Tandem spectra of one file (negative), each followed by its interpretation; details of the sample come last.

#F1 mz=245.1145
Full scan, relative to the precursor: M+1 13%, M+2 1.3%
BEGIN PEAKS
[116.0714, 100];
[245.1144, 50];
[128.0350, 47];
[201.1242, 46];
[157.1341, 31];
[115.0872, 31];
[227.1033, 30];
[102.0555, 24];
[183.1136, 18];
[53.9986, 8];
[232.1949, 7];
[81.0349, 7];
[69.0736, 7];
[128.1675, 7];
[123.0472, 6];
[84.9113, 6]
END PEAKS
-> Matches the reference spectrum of Val-Glu. Formula C10H18N2O5, ion [M-H]-, structure C(CC(NC(=O)C(N)C(C)C)C(=O)O)C(=O)O. (Organic acids and derivatives / Carboxylic acids and derivatives). RT = 3.9 min CE 35.

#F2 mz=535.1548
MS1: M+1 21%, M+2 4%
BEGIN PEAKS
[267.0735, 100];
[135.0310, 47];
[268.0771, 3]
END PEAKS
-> Ion formula C20H23N8O10-; adduct and structure open. Likely class: Purine nucleosides. (p = 0.99). RT = 3.9 min CE 35.

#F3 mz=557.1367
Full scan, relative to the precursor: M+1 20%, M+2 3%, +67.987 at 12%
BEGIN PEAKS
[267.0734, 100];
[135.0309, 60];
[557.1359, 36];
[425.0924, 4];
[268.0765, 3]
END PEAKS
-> Ion formula C20H22N8NaO10-; adduct and structure open. This ion alone may not settle the call. (p = 0.97). RT = 3.9 min CE 35.

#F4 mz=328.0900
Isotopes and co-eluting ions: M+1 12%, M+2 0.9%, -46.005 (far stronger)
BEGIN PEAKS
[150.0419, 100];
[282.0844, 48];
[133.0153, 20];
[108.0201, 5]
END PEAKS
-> Ion formula C11H14N5O7-; adduct and structure open. Likely class: Purine nucleosides. (p = 1.00). RT = 4.0 min CE 35.

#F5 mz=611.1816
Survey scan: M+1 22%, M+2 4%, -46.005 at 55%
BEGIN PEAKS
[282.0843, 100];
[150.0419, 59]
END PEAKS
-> Ion formula C21H27N10O12-; adduct and structure open. This ion alone may not settle the call. (p = 0.95). RT = 4.0 min CE 35.

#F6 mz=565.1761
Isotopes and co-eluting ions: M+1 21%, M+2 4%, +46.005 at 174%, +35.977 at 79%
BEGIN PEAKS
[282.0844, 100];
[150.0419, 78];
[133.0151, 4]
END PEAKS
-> Ion formula C20H25N10O10-; adduct and structure open. (p = 0.99). RT = 4.0 min CE 35.

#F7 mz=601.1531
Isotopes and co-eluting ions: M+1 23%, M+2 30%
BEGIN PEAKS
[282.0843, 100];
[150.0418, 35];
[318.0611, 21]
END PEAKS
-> Ion formula C20H26ClN10O10-; adduct and structure open. This ion alone may not settle the call. (p = 0.95). RT = 4.0 min CE 35.

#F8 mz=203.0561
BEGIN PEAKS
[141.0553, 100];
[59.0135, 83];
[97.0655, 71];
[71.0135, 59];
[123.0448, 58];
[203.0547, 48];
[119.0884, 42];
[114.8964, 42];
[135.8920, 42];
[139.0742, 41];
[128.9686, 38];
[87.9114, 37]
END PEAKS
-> Ion formula C8H11O6-; adduct and structure open. (p = 0.96). RT = 4.1 min CE 35.
Ranked candidates for C8H12O6 [M-H]-: pentane-1,3,5-tricarboxylic acid, O=C(O)CCC(CCC(=O)O)C(=O)O: 0.17; 2-(2-hydroxyethyl)-4-oxohexanedioic acid, O=C(O)CC(=O)CC(CCO)C(=O)O: 0.12; 3-(carboxymethyl)-3-methylpentanedioic acid, CC(CC(=O)O)(CC(=O)O)CC(=O)O: 0.05; something else: 0.66

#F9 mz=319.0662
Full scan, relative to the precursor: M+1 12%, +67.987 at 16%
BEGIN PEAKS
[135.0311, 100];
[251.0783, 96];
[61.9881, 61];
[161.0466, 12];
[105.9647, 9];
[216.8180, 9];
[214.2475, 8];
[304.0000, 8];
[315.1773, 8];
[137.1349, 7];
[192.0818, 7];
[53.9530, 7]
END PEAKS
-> Ion formula C11H12N4NaO6-; adduct and structure open. Likely class: Purine nucleosides. This ion alone may not settle the call. (p = 0.98). RT = 4.1 min CE 35.

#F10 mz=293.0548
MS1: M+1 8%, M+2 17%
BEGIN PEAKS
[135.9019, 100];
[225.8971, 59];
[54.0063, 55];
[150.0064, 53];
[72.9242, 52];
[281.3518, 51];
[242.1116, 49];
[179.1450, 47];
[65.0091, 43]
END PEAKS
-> No confident match or formula. RT = 4.2 min CE 35.

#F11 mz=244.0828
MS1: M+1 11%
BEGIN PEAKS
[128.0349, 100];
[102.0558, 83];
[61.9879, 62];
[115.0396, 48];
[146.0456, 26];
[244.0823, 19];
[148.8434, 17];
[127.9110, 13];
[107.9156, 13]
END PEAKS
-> Ion formula C10H14NO6-; adduct and structure open. Likely class: Carboxylic acids and derivatives. (p = 1.00). RT = 4.3 min CE 35.

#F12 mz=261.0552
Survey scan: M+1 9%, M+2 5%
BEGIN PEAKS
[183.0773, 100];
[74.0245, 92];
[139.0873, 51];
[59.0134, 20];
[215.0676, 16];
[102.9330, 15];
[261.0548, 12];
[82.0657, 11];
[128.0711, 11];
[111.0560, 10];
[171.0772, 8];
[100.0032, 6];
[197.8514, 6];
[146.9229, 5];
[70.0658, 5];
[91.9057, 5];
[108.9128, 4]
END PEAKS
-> C9H13N2O5S-; most likely C9H14N2O5S as [M-H]-. No structure assigned. Likely class: Carboxylic acids and derivatives. (p = 0.98). RT = 4.3 min CE 35.
Ranked candidates for C9H14N2O5S [M-H]-: O=C(O)CNC(=O)C1CCSCC(C(=O)O)N1 (in silico): 0.14; 2-(1,3-thiazolidine-4-carbonylamino)pentanedioic acid, O=C(O)CCC(NC(=O)C1CSCN1)C(=O)O: 0.03; something else: 0.83

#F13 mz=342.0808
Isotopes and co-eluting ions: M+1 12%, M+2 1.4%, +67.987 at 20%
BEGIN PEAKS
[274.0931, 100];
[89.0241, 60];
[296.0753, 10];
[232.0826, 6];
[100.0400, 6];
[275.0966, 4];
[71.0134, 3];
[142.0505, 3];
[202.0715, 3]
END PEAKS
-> Ion formula C12H17NNaO9-; adduct and structure open. This ion alone may not settle the call. (p = 0.98). RT = 4.4 min CE 35.

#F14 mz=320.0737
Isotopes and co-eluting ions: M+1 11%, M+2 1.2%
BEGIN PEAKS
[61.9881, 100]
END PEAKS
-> Precursor ion composition C10H14N3O9-; no structure assigned. RT = 4.5 min CE 35.

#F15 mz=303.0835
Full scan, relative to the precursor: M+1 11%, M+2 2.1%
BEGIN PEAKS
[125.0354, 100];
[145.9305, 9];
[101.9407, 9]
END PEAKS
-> Ion formula C11H15N2O8-; adduct and structure open. (p = 1.00). RT = 4.5 min CE 35.

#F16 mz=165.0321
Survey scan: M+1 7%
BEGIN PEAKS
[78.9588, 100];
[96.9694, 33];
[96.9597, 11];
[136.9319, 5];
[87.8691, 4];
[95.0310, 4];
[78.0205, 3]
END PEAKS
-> C5H10O4P-; most likely C5H11O4P as [M-H]-. No structure assigned. Likely class: Organic phosphoric acids and derivatives. (p = 0.98). RT = 4.5 min CE 35.
Ranked candidates for C5H11O4P [M-H]-: dimethylallyl phosphate, CC(C)=CCOP(=O)(O)O: 0.13; something else: 0.87

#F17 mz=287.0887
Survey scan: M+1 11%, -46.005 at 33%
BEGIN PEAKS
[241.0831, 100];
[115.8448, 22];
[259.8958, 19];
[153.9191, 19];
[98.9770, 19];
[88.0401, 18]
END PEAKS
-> Ion formula C11H15N2O7-; adduct and structure open. (p = 0.97). RT = 4.6 min CE 35.

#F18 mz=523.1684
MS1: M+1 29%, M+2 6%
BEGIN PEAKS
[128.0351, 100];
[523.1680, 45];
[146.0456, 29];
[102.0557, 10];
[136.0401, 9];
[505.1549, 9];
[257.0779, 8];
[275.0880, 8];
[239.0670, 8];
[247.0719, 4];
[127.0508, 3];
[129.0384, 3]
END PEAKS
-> C22H27N4O11-; most likely C22H28N4O11 as [M-H]-. No structure assigned. (p = 0.93). RT = 4.7 min CE 35.
Ranked candidates for C22H28N4O11 [M-H]-: Nc1ccc(C(=O)NC(CCC(=O)NC(CCC(=O)NC(CCC(=O)O)C(=O)O)C(=O)O)C(=O)O)cc1: 0.49; Nc1ccc(C(=O)NC(CCC(=O)O)C(=O)NC(CCC(=O)O)C(=O)NC(CCC(=O)O)C(=O)O)cc1: 0.03; something else: 0.48

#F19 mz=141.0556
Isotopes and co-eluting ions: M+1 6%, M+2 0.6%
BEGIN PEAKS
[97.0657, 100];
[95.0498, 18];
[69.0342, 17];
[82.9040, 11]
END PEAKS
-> Ion formula C7H9O3-; adduct and structure open. (p = 0.94). RT = 5.0 min CE 35.

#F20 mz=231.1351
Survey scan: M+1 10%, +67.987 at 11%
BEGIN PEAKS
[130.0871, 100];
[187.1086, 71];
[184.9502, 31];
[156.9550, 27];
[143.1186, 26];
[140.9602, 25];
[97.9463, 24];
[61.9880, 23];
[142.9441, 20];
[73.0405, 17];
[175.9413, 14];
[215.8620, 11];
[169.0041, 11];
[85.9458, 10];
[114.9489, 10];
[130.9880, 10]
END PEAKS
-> Ion formula C10H19N2O4-; adduct and structure open. Likely class: Carboxylic acids and derivatives. (p = 1.00). RT = 5.0 min CE 35.

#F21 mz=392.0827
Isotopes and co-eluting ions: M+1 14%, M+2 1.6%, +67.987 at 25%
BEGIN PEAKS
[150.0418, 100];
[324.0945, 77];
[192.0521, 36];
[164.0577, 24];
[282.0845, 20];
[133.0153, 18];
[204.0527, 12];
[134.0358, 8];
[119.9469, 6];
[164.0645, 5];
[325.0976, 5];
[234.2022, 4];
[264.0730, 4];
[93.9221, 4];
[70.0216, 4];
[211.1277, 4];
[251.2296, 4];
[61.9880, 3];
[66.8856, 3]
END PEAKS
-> Ion formula C13H15N5NaO8-; adduct and structure open. This ion alone may not settle the call. (p = 0.98). RT = 5.2 min CE 35.

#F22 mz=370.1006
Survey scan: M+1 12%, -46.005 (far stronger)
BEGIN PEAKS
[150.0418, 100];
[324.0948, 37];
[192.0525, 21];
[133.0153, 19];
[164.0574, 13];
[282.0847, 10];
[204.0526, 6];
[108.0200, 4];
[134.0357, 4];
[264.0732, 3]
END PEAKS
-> Ion formula C13H16N5O8-; adduct and structure open. Likely class: Purine nucleosides. (p = 1.00). RT = 5.2 min CE 35.

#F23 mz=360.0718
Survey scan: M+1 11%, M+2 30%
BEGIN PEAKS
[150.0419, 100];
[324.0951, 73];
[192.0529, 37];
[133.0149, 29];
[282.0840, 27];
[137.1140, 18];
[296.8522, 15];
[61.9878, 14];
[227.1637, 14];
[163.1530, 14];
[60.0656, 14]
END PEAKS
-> Ion formula C12H15ClN5O6-; adduct and structure open. (p = 0.99). RT = 5.2 min CE 35.

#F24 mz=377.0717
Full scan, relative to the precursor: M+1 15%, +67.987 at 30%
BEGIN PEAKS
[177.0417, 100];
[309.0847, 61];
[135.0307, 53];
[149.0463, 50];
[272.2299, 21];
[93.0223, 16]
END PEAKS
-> C13H14N4NaO8-; most likely C12H14N4O6 as [M-H+HCOONa]-. No structure assigned. This ion alone may not settle the call. (p = 0.93). RT = 5.2 min CE 35.

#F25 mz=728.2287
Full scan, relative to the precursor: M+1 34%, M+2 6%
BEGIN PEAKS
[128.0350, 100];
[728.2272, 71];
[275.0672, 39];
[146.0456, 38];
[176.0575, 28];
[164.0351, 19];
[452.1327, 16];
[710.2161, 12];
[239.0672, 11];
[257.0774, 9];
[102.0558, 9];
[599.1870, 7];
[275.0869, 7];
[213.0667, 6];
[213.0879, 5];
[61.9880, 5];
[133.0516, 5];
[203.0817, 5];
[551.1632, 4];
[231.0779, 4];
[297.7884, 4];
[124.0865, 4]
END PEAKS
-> C30H34N9O13-; most likely C30H35N9O13 as [M-H]-. No structure assigned. Likely class: Carboxylic acids and derivatives. (p = 0.98). RT = 5.3 min CE 35.

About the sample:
Organism or sample type: Vibrio cholerae
Acquired on: Thermo Fusion Orbitrap
Method: rp neg
Strain: N16961 background
Material: bacterial cells
Project: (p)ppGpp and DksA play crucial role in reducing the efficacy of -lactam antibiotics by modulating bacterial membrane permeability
